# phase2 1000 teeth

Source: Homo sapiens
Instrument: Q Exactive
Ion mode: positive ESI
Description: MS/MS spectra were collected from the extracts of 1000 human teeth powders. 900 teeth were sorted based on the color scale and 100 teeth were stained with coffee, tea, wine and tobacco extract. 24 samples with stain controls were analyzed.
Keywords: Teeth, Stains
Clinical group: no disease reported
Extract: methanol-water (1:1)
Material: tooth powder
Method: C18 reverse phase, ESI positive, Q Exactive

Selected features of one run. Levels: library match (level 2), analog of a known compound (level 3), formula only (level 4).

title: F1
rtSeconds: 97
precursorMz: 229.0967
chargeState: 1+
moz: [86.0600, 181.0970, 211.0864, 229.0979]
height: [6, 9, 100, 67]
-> C13H13N2O2+; most likely C13H12N2O2 as [M+H]+. No structure assigned. Estimated probability 0.82.
Peak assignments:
86.0600 C4H8NO+
211.0864 C13H11N2O+ (H2O lost)
229.0979 C13H13N2O2+ (precursor)

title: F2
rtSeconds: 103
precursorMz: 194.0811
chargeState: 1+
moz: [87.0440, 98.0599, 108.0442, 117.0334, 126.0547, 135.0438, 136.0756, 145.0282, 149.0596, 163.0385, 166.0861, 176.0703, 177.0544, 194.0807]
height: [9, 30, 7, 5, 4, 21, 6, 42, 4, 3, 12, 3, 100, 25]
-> Level 3: C10H11NO3 | [M+H]+ | Ferulamide or isomer | C(=CC(N)=O)c1ccc(O)c(OC)c1.
Peak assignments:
117.0334 C8H5O+ (C2H7NO2 lost)
135.0438 C8H7O2+ (C2H5NO lost)
145.0282 C9H5O2+ (CH7NO lost)
149.0596 C9H9O2+ (CH3NO lost)
163.0385 C9H7O3+ (CH5N lost)
177.0544 C10H9O3+ (NH3 lost)
194.0807 C10H12NO3+ (precursor)

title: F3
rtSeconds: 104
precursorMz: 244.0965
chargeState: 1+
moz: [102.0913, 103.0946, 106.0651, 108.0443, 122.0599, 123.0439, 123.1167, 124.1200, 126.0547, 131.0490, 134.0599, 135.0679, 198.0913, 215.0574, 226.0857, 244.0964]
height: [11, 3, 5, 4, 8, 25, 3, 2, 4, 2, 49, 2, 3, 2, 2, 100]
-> C14H14NO3+; most likely C14H13NO3 as [M+H]+. No structure assigned. Estimated probability 0.76.
Peak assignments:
106.0651 C7H8N+
108.0443 C6H6NO+
122.0599 C7H8NO+
123.0439 C7H7O2+
126.0547 C6H8NO2+
134.0599 C8H8NO+
198.0913 C13H12NO+ (CH2O2 lost)
244.0964 C14H14NO3+ (precursor)
